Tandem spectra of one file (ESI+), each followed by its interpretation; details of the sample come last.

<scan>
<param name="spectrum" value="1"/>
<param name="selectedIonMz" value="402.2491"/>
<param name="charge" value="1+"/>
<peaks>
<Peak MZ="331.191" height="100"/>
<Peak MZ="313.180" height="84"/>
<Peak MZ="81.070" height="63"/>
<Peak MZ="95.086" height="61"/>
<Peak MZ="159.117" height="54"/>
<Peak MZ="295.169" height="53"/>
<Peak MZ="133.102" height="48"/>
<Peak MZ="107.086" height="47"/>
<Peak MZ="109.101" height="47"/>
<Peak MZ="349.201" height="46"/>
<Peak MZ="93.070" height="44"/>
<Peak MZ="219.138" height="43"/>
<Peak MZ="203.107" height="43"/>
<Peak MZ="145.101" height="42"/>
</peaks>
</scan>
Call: Composition C20H36NO7+; not identified further. Retention 3.7 min.
Fragment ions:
- 81.070: C6H9+
- 93.070: C7H9+
- 95.086: C7H11+
- 107.086: C8H11+
- 109.101: C8H13+
- 133.102: C10H13+
- 145.101: C11H13+
- 159.117: C12H15+
- 203.107: C13H15O2+
- 219.138: C14H19O2+
- 313.180: C20H25O3+
- 331.191: C20H27O4+
- 349.201: C20H29O5+

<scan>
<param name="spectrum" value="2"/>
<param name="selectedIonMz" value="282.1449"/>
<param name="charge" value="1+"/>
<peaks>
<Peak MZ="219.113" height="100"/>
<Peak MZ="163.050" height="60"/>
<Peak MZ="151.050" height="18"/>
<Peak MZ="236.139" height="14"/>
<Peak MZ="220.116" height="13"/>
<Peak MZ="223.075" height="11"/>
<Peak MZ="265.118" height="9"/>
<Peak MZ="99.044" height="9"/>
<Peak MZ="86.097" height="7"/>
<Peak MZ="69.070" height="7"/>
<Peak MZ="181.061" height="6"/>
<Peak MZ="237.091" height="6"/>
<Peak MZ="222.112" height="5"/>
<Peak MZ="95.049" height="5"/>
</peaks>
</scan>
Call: Likely formula C13H19N3O4 ([M+H]+, ion C13H20N3O4+). Likely class: Carboxylic acids and derivatives. Retention 3.1 min.
Fragment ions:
- 69.070: C5H9+
- 86.097: C5H12N+
- 95.049: C6H7O+
- 99.044: C5H7O2+
- 151.050: C7H7N2O2+
- 163.050: C8H7N2O2+
- 181.061: C8H9N2O3+
- 219.113: C12H15N2O2+
- 222.112: C12H16NO3+
- 236.139: C12H18N3O2+
- 265.118: C13H17N2O4+

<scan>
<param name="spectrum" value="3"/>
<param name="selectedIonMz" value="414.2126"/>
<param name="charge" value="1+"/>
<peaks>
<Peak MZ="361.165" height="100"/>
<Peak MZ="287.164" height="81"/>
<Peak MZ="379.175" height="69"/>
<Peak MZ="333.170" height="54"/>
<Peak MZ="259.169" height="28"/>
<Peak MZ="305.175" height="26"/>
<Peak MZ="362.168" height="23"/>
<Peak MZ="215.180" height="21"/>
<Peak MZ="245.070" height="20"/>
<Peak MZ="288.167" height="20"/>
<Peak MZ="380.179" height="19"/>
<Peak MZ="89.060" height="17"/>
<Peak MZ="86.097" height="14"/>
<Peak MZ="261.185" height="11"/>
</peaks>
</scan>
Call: Likely formula C20H28O8 ([M+NH4]+, ion C20H32NO8+). Retention 3.0 min.
Fragment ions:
- 89.060: C4H9O2+
- 215.180: C16H23+
- 259.169: C17H23O2+
- 261.185: C17H25O2+
- 287.164: C18H23O3+
- 305.175: C18H25O4+
- 333.170: C19H25O5+
- 361.165: C20H25O6+
- 379.175: C20H27O7+

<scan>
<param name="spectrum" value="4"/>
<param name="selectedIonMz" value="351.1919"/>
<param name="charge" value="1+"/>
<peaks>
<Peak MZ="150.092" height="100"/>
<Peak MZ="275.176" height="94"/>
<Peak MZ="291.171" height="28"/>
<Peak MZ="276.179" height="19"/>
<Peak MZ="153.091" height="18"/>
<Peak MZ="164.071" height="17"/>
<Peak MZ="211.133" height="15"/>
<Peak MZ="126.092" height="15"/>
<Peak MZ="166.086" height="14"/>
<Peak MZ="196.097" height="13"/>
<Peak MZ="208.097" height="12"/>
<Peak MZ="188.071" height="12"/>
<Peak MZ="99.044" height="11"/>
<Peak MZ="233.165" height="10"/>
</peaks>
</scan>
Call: Formula only (level 4): C18H26N2O5, [M+H]+. Retention 3.6 min.
Fragment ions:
- 99.044: C5H7O2+
- 126.092: C7H12NO+
- 150.092: C9H12NO+
- 153.091: C9H13O2+
- 164.071: C9H10NO2+
- 166.086: C9H12NO2+
- 188.071: C11H10NO2+
- 196.097: C10H14NO3+
- 208.097: C11H14NO3+
- 211.133: C12H19O3+
- 233.165: C14H21N2O+
- 275.176: C16H23N2O2+
- 291.171: C16H23N2O3+

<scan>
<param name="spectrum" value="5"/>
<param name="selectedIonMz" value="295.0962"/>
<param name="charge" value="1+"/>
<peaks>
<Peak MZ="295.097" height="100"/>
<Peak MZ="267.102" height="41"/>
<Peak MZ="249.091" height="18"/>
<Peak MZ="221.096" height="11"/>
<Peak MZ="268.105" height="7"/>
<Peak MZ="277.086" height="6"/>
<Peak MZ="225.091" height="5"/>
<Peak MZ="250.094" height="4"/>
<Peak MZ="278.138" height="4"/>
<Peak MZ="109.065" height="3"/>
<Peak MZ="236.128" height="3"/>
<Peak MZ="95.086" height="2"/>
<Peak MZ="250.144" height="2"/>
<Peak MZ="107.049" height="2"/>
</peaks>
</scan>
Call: Composition C18H15O4+; not identified further. Retention 3.2 min.
Fragment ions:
- 107.049: C7H7O+
- 109.065: C7H9O+
- 221.096: C16H13O+
- 225.091: C15H13O2+
- 249.091: C17H13O2+
- 267.102: C17H15O3+
- 277.086: C18H13O3+
- 295.097: C18H15O4+ precursor

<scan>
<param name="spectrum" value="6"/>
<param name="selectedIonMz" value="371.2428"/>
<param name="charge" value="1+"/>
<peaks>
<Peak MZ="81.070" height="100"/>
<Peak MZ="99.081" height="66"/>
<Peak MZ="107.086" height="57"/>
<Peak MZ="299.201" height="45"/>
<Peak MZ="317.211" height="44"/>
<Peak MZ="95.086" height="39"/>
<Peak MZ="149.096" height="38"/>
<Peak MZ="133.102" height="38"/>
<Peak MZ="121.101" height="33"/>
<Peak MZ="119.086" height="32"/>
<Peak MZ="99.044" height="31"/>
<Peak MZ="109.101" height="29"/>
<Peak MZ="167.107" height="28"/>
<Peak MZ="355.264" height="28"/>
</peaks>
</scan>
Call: Likely formula C20H34O6 ([M+H]+, ion C20H35O6+). Retention 3.8 min.
Fragment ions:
- 81.070: C6H9+
- 95.086: C7H11+
- 99.044: C5H7O2+
- 99.081: C6H11O+
- 107.086: C8H11+
- 109.101: C8H13+
- 119.086: C9H11+
- 121.101: C9H13+
- 133.102: C10H13+
- 149.096: C10H13O+
- 167.107: C10H15O2+
- 299.201: C20H27O2+
- 317.211: C20H29O3+

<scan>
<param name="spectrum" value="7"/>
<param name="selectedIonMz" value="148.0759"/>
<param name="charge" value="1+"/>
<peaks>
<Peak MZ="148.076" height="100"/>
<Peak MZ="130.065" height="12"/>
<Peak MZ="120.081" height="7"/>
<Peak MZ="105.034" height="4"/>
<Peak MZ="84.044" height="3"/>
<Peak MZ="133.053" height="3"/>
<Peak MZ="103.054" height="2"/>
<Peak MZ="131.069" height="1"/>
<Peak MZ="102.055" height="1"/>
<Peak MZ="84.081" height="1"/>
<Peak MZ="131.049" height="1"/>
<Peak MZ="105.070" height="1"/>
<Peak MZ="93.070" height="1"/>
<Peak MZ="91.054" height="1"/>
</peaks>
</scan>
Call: Likely formula C9H9NO ([M+H]+, ion C9H10NO+). Retention 3.0 min.
Candidates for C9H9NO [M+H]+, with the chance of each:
- 3-methyl-2-oxindole, CC1C(O)=Nc2ccccc21, p=0.12
- none of these, p=0.88
Fragment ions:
- 84.044: C4H6NO+
- 91.054: C7H7+
- 93.070: C7H9+
- 103.054: C8H7+
- 105.034: C7H5O+
- 105.070: C8H9+
- 120.081: C8H10N+
- 130.065: C9H8N+
- 131.049: C9H7O+
- 133.053: C8H7NO+•
- 148.076: C9H10NO+ precursor

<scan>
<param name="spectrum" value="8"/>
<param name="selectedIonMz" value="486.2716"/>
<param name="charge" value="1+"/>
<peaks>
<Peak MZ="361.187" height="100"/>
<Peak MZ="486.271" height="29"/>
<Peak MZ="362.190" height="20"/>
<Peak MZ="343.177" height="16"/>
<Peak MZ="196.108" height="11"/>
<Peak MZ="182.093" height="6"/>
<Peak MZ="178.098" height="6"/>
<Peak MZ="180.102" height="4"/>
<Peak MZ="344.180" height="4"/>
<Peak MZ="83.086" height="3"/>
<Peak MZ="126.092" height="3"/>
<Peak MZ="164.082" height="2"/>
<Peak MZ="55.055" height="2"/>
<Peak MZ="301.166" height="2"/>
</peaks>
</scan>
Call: Not annotated. Retention 3.2 min.

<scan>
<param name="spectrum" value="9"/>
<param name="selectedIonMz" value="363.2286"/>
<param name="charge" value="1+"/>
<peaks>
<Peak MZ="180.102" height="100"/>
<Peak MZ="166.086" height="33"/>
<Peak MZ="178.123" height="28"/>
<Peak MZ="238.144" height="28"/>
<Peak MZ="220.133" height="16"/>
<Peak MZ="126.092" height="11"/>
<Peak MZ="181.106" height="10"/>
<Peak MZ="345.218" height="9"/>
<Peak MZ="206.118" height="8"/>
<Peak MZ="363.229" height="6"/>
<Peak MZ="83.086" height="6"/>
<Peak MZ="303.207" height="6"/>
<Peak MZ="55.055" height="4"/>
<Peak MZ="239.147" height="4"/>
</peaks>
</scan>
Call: Likely formula C20H30N2O4 ([M+H]+, ion C20H31N2O4+). Retention 3.6 min.
Candidates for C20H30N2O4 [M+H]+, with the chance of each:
- 1,3-dicyclohexyl-5-(3-oxobutyl)-1,3-diazinane-2,4,6-trione, CC(=O)CCC1C(=O)N(C2CCCCC2)C(=O)N(C2CCCCC2)C1=O, p=0.10
- none of these, p=0.90
Fragment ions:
- 55.055: C4H7+
- 83.086: C6H11+
- 126.092: C7H12NO+
- 166.086: C9H12NO2+
- 178.123: C11H16NO+
- 180.102: C10H14NO2+
- 206.118: C12H16NO2+
- 220.133: C13H18NO2+
- 238.144: C13H20NO3+
- 303.207: C18H27N2O2+
- 345.218: C20H29N2O3+
- 363.229: C20H31N2O4+ precursor

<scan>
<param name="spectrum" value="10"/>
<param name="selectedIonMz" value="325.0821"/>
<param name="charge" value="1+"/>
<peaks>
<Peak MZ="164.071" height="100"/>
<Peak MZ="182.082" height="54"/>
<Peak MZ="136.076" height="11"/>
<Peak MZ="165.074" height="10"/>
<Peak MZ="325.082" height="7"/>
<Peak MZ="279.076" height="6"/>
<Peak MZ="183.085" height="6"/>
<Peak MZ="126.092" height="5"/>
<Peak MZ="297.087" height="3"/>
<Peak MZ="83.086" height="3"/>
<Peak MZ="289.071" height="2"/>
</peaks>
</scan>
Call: No annotation. Retention 2.9 min.

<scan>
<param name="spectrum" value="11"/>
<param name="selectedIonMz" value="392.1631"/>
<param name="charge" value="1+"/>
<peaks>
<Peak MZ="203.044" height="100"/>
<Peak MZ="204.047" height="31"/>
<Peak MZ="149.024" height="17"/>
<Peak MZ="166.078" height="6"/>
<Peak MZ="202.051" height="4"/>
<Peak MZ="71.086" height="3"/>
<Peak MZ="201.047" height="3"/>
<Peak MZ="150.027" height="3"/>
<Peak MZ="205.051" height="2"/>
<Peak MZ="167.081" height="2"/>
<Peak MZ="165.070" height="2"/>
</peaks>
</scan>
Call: Unknown. Retention 3.8 min.

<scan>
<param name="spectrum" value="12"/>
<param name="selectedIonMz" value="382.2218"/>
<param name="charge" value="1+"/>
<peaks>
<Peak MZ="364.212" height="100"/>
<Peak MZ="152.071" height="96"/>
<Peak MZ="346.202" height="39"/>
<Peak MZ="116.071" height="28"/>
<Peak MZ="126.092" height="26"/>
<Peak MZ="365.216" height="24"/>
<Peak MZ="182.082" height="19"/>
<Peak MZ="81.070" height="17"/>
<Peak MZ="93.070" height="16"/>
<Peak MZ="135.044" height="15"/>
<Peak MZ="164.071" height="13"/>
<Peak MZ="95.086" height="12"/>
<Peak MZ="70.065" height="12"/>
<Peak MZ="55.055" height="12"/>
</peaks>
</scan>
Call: Best ion formula, uncertain: C20H32NO6+. Retention 3.0 min.
Fragment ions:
- 55.055: C4H7+
- 70.065: C4H8N+
- 81.070: C6H9+
- 93.070: C7H9+
- 95.086: C7H11+
- 116.071: C5H10NO2+
- 126.092: C7H12NO+
- 135.044: C8H7O2+
- 152.071: C8H10NO2+
- 164.071: C9H10NO2+
- 182.082: C9H12NO3+
- 346.202: C20H28NO4+
- 364.212: C20H30NO5+

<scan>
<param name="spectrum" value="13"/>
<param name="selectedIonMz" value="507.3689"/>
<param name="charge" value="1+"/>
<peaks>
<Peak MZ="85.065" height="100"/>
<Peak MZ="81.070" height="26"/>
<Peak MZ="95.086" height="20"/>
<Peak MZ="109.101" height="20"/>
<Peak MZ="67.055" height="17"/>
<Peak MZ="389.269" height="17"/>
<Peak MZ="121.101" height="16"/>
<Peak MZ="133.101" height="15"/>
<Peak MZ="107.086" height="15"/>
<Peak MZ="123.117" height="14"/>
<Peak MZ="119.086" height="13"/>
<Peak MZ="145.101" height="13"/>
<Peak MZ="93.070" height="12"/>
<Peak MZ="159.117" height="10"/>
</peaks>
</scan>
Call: Likely formula C30H50O6 ([M+H]+, ion C30H51O6+). Retention 3.9 min.
Fragment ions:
- 67.055: C5H7+
- 81.070: C6H9+
- 85.065: C5H9O+
- 93.070: C7H9+
- 95.086: C7H11+
- 107.086: C8H11+
- 109.101: C8H13+
- 119.086: C9H11+
- 121.101: C9H13+
- 123.117: C9H15+
- 133.101: C10H13+
- 145.101: C11H13+
- 159.117: C12H15+
- 389.269: C24H37O4+

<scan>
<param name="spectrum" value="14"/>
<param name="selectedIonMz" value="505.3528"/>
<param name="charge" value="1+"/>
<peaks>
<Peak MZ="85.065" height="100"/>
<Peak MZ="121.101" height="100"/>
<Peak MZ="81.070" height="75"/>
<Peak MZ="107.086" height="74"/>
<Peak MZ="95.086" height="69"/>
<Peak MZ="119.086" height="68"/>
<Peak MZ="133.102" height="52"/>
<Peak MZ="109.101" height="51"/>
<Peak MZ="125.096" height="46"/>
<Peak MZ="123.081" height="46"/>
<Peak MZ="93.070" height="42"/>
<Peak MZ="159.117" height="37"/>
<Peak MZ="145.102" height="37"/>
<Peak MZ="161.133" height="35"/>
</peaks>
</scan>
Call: Composition C30H49O6+; not identified further. Retention 3.7 min.
Fragment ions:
- 81.070: C6H9+
- 85.065: C5H9O+
- 93.070: C7H9+
- 95.086: C7H11+
- 107.086: C8H11+
- 109.101: C8H13+
- 119.086: C9H11+
- 121.101: C9H13+
- 123.081: C8H11O+
- 125.096: C8H13O+
- 133.102: C10H13+
- 145.102: C11H13+
- 159.117: C12H15+
- 161.133: C12H17+

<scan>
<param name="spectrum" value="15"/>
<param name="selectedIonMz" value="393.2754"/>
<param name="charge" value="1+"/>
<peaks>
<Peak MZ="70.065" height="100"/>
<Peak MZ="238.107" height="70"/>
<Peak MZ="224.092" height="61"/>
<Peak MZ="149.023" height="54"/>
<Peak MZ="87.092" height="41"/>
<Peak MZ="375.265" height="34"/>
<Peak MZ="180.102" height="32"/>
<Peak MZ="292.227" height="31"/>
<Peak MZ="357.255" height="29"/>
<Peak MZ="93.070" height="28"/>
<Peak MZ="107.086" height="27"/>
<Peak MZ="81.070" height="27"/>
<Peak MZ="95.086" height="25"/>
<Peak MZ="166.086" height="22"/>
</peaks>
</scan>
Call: Unknown. Retention 3.7 min.

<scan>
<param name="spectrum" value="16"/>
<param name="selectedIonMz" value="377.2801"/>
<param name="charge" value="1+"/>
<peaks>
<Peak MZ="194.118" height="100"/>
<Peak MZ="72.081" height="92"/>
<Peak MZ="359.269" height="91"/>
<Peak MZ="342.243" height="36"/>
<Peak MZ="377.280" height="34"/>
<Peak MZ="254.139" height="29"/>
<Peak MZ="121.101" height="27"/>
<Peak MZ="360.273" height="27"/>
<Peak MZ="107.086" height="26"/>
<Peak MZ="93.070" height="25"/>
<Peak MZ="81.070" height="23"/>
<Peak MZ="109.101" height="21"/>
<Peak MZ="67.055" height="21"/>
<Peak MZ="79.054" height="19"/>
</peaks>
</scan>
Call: Likely formula C22H36N2O3 ([M+H]+, ion C22H37N2O3+). Retention 3.7 min.
Fragment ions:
- 67.055: C5H7+
- 72.081: C4H10N+
- 79.054: C6H7+
- 81.070: C6H9+
- 93.070: C7H9+
- 107.086: C8H11+
- 109.101: C8H13+
- 121.101: C9H13+
- 194.118: C11H16NO2+
- 342.243: C22H32NO2+
- 359.269: C22H35N2O2+
- 377.280: C22H37N2O3+ precursor

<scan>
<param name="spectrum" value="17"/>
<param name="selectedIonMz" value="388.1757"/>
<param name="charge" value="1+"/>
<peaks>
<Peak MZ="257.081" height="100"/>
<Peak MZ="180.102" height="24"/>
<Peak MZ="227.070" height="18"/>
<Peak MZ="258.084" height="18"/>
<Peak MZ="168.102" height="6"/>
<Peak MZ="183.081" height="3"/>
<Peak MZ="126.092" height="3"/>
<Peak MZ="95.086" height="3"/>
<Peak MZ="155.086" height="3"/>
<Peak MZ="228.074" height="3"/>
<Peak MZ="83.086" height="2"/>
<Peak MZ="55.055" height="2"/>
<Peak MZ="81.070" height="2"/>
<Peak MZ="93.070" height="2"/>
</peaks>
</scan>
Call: Composition C21H26NO6+; not identified further. Retention 3.5 min.
Fragment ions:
- 168.102: C9H14NO2+
- 180.102: C10H14NO2+
- 227.070: C14H11O3+
- 257.081: C15H13O4+

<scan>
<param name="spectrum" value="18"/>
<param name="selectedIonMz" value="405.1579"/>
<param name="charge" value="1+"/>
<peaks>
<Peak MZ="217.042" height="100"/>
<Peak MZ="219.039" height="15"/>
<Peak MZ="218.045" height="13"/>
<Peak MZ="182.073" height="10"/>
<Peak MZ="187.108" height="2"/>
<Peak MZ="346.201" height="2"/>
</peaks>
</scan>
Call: Likely formula C21H25ClN2O4 ([M+H]+, ion C21H26ClN2O4+). Likely class: Benzene and substituted derivatives. Retention 3.4 min.
Candidates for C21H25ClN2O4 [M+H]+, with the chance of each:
- O=C(O)COCCN1CCN(C(c2ccc(Cl)cc2)c2cccc(O)c2)CC1 (in silico), p=0.14
- O=C(O)COCCN1CCN(C(c2ccccc2)c2ccc(Cl)c(O)c2)CC1 (in silico), p=0.08
- none of these, p=0.78
Fragment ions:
- 182.073: C10H13ClN+
- 217.042: C13H10ClO+

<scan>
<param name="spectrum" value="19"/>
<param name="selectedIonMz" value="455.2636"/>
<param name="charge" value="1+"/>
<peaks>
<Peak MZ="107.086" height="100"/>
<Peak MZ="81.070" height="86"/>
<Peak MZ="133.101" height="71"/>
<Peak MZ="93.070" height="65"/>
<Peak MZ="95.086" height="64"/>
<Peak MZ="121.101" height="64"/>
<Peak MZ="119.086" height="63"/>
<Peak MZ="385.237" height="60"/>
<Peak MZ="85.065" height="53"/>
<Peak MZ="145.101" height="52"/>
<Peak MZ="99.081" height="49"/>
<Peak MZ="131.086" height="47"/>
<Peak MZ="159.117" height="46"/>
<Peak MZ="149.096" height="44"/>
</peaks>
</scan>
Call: Composition C24H39O8+; not identified further. Retention 3.9 min.
Fragment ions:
- 81.070: C6H9+
- 85.065: C5H9O+
- 93.070: C7H9+
- 95.086: C7H11+
- 99.081: C6H11O+
- 107.086: C8H11+
- 119.086: C9H11+
- 121.101: C9H13+
- 131.086: C10H11+
- 133.101: C10H13+
- 145.101: C11H13+
- 149.096: C10H13O+
- 159.117: C12H15+

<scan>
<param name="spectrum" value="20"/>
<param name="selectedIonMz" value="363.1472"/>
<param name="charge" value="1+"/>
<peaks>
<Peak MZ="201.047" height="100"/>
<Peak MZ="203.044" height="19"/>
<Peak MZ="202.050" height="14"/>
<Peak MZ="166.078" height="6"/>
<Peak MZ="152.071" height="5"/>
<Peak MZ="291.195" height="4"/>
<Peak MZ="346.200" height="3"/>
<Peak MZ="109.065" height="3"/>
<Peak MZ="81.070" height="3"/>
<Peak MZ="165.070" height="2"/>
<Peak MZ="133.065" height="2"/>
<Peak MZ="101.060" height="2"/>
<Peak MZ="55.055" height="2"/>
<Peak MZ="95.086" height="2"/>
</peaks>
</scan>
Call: No annotation. Retention 3.0 min.

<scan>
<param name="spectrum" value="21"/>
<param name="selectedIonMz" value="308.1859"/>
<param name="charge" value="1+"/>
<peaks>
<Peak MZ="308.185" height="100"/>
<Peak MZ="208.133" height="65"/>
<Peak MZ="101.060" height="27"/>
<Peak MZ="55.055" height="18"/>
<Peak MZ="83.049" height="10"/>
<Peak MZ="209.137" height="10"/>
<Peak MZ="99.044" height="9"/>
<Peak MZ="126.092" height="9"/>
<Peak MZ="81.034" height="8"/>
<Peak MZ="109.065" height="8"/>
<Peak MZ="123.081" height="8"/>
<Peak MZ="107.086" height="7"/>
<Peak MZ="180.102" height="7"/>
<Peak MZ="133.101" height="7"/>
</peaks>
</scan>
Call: Composition C17H26NO4+; not identified further. Retention 2.8 min.
Fragment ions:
- 55.055: C4H7+
- 81.034: C5H5O+
- 83.049: C5H7O+
- 99.044: C5H7O2+
- 101.060: C5H9O2+
- 107.086: C8H11+
- 109.065: C7H9O+
- 123.081: C8H11O+
- 126.092: C7H12NO+
- 133.101: C10H13+
- 180.102: C10H14NO2+
- 208.133: C12H18NO2+
- 308.185: C17H26NO4+ precursor

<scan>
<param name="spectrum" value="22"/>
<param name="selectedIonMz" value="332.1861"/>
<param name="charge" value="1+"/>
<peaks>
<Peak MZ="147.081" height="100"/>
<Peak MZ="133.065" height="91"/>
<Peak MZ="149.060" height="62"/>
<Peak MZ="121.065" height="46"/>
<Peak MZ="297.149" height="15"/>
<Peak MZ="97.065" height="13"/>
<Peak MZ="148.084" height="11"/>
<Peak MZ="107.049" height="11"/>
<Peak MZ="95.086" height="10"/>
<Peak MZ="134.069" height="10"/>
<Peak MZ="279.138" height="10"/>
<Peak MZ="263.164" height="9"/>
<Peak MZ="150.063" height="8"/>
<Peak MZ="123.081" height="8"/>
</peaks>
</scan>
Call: Likely formula C19H22O4 ([M+NH4]+, ion C19H26NO4+). Likely class: Diarylheptanoids. Retention 3.7 min.
Fragment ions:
- 95.086: C7H11+
- 97.065: C6H9O+
- 107.049: C7H7O+
- 121.065: C8H9O+
- 123.081: C8H11O+
- 133.065: C9H9O+
- 147.081: C10H11O+
- 149.060: C9H9O2+
- 263.164: C16H23O3+
- 279.138: C19H19O2+
- 297.149: C19H21O3+

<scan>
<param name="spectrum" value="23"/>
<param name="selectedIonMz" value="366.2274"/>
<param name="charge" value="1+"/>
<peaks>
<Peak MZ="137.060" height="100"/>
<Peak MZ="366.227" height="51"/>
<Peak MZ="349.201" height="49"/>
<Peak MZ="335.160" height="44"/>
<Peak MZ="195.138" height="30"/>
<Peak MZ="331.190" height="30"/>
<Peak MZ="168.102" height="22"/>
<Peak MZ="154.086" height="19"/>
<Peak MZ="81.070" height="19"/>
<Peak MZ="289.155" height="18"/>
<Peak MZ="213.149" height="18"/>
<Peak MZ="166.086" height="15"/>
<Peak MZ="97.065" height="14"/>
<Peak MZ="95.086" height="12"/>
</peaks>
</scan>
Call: Composition C20H32NO5+; not identified further. Retention 3.1 min.
Fragment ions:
- 81.070: C6H9+
- 95.086: C7H11+
- 97.065: C6H9O+
- 137.060: C8H9O2+
- 154.086: C8H12NO2+
- 166.086: C9H12NO2+
- 168.102: C9H14NO2+
- 195.138: C12H19O2+
- 213.149: C12H21O3+
- 331.190: C20H27O4+
- 349.201: C20H29O5+
- 366.227: C20H32NO5+ precursor

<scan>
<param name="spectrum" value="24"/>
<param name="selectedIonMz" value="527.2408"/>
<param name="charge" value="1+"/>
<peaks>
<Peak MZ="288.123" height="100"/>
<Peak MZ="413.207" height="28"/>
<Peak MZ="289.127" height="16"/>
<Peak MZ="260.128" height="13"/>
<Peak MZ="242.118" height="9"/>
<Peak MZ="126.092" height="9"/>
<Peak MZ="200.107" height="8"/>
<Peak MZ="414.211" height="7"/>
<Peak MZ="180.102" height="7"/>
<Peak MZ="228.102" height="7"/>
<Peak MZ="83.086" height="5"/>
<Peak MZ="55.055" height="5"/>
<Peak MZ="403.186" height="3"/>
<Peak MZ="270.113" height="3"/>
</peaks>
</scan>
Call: No confident match or formula. Retention 3.7 min.

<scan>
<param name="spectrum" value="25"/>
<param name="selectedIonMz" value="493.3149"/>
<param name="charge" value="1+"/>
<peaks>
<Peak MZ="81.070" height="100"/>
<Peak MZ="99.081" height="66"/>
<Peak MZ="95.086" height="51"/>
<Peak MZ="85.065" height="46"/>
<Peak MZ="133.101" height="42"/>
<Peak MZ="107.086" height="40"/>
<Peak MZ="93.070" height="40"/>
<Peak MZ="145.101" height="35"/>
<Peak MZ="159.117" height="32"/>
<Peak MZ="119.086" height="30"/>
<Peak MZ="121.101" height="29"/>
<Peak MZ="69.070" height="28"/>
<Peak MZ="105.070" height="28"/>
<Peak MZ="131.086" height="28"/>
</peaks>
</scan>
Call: Ion C28H45O7+; neutral C28H44O7, RDBE 7; structure open. Retention 3.9 min.
Fragment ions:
- 69.070: C5H9+
- 81.070: C6H9+
- 85.065: C5H9O+
- 93.070: C7H9+
- 95.086: C7H11+
- 99.081: C6H11O+
- 105.070: C8H9+
- 107.086: C8H11+
- 119.086: C9H11+
- 121.101: C9H13+
- 131.086: C10H11+
- 133.101: C10H13+
- 145.101: C11H13+
- 159.117: C12H15+

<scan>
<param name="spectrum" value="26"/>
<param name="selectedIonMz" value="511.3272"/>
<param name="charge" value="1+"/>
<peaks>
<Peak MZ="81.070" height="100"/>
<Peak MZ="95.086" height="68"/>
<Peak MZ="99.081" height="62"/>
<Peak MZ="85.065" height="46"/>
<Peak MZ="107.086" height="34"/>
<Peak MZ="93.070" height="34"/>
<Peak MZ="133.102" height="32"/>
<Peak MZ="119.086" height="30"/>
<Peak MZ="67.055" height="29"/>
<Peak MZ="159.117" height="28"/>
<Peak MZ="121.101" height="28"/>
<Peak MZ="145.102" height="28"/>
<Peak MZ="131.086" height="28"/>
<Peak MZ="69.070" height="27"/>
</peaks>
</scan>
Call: Level 4: C28H46O8 | [M+H]+. Retention 3.9 min.
Fragment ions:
- 67.055: C5H7+
- 69.070: C5H9+
- 81.070: C6H9+
- 85.065: C5H9O+
- 93.070: C7H9+
- 95.086: C7H11+
- 99.081: C6H11O+
- 107.086: C8H11+
- 119.086: C9H11+
- 121.101: C9H13+
- 131.086: C10H11+
- 133.102: C10H13+
- 145.102: C11H13+
- 159.117: C12H15+

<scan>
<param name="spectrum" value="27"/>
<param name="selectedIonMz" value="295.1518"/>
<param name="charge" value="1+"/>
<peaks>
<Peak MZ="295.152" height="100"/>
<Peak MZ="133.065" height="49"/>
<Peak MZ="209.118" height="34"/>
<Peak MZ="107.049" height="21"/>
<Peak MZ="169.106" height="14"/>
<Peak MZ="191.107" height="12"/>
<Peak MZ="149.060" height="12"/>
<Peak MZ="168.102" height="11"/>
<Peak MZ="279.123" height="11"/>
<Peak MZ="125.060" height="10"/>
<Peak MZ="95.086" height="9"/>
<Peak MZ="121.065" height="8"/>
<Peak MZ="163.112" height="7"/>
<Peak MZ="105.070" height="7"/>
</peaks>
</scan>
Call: Likely formula C14H24O5 ([M+Na]+, ion C14H24NaO5+). This ion alone may not settle the call. Retention 3.5 min.
Fragment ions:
- 95.086: C7H11+
- 105.070: C8H9+
- 107.049: C7H7O+
- 121.065: C8H9O+
- 125.060: C7H9O2+
- 133.065: C9H9O+
- 149.060: C9H9O2+
- 163.112: C11H15O+
- 191.107: C12H15O2+
- 209.118: C12H17O3+
- 295.152: C14H24NaO5+ precursor

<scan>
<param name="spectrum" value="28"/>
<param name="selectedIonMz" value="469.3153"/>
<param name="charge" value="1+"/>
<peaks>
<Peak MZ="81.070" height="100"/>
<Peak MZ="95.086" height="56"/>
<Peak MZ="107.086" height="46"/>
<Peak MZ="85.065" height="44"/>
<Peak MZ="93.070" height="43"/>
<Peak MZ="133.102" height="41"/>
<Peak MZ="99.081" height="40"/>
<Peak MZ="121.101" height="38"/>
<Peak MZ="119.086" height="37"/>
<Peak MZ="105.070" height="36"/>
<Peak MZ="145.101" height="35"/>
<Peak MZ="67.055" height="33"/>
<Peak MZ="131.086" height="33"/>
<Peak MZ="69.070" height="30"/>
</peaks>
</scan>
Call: Formula only (level 4): C26H44O7, [M+H]+. Retention 3.9 min.
Fragment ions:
- 67.055: C5H7+
- 69.070: C5H9+
- 81.070: C6H9+
- 85.065: C5H9O+
- 93.070: C7H9+
- 95.086: C7H11+
- 99.081: C6H11O+
- 105.070: C8H9+
- 107.086: C8H11+
- 119.086: C9H11+
- 121.101: C9H13+
- 131.086: C10H11+
- 133.102: C10H13+
- 145.101: C11H13+

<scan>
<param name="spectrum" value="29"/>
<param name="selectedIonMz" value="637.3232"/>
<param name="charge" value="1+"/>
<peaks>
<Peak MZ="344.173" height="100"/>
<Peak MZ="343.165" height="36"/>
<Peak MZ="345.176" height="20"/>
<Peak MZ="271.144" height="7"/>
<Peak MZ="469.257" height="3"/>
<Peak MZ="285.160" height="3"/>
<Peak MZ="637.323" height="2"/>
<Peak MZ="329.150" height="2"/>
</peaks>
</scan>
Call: Unassigned. Retention 3.2 min.

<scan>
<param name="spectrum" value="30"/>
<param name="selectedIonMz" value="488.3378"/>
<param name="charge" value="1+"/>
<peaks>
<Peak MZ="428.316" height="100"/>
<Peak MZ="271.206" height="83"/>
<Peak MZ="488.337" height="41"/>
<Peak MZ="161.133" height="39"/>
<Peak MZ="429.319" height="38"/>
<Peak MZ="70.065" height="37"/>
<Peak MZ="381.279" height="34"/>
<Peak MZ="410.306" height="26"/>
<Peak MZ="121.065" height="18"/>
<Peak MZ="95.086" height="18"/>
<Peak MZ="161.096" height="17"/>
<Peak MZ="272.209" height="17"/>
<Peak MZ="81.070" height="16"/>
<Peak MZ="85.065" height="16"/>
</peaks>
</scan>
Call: Composition C29H46NO5+; not identified further. Likely class: Steroids and steroid derivatives. Retention 3.9 min.
Fragment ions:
- 70.065: C4H8N+
- 81.070: C6H9+
- 85.065: C5H9O+
- 95.086: C7H11+
- 121.065: C8H9O+
- 161.096: C11H13O+
- 161.133: C12H17+
- 271.206: C19H27O+
- 381.279: C26H37O2+
- 410.306: C27H40NO2+
- 428.316: C27H42NO3+
- 488.337: C29H46NO5+ precursor

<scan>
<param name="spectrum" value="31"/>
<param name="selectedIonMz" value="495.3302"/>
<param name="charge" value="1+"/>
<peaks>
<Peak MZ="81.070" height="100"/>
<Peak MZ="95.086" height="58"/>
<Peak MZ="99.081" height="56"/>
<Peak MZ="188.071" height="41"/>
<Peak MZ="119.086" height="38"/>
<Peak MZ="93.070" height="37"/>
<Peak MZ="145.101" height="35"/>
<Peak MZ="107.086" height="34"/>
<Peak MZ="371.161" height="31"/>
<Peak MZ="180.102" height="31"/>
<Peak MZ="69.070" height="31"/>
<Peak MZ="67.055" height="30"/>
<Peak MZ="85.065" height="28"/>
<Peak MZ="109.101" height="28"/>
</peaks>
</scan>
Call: Composition C28H47O7+; not identified further. Retention 3.8 min.
Candidates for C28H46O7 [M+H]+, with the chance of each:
- Pladienolide A, CCC(O)C(C)C1OC1CC(C)C=CC=C(C)C1OC(=O)CC(O)CCC(C)(O)C(O)C=CC1C, p=0.10
- CCC(O)C(C)C1OC1CC(C)C=CC=CC1OC(=O)C(C)C(O)CCC(C)(O)C(O)C=CC1C, p=0.07
- CCC(O)C(C)C1OC1CC(C)(O)C=CC=C(C)C1OC(=O)CC(O)CCC(C)(O)CC=CC1C, p=0.04
- CCC(O)C(C)C1OC1CC(C)C=CC=C(C)C1OC(=O)CC(O)CCC(C)(O)CCC(=O)C1C, p=0.03
- none of these, p=0.76
Fragment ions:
- 67.055: C5H7+
- 69.070: C5H9+
- 81.070: C6H9+
- 85.065: C5H9O+
- 93.070: C7H9+
- 95.086: C7H11+
- 99.081: C6H11O+
- 107.086: C8H11+
- 109.101: C8H13+
- 119.086: C9H11+
- 145.101: C11H13+

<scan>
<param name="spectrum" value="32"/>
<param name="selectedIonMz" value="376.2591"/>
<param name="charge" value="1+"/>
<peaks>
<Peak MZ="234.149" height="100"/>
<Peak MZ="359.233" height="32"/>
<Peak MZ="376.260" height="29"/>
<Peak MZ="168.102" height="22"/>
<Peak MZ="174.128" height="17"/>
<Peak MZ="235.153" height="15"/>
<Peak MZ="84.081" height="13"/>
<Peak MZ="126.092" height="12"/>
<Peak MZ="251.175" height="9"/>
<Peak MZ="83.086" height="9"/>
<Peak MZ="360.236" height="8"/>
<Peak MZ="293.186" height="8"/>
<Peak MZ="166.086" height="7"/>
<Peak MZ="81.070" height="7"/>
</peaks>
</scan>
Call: Likely formula C21H33N3O3 ([M+H]+, ion C21H34N3O3+). Retention 3.1 min.
Fragment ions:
- 81.070: C6H9+
- 83.086: C6H11+
- 84.081: C5H10N+
- 126.092: C7H12NO+
- 166.086: C9H12NO2+
- 168.102: C9H14NO2+
- 174.128: C12H16N+
- 234.149: C14H20NO2+
- 251.175: C14H23N2O2+
- 293.186: C16H25N2O3+
- 359.233: C21H31N2O3+
- 376.260: C21H34N3O3+ precursor

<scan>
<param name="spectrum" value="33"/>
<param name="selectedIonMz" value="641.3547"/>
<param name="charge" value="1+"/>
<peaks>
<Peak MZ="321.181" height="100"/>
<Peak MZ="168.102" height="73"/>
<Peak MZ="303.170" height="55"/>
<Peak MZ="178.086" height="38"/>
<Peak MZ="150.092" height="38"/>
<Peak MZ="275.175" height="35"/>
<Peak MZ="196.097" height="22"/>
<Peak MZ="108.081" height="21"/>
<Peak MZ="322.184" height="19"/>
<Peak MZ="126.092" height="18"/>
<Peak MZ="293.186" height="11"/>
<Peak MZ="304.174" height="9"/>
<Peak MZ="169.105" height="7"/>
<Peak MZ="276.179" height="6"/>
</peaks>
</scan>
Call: Composition C34H49N4O8+; not identified further. This ion alone may not settle the call. Retention 3.3 min.
Fragment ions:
- 108.081: C7H10N+
- 126.092: C7H12NO+
- 150.092: C9H12NO+
- 168.102: C9H14NO2+
- 178.086: C10H12NO2+
- 196.097: C10H14NO3+
- 275.175: C16H23N2O2+
- 293.186: C16H25N2O3+
- 303.170: C17H23N2O3+
- 321.181: C17H25N2O4+
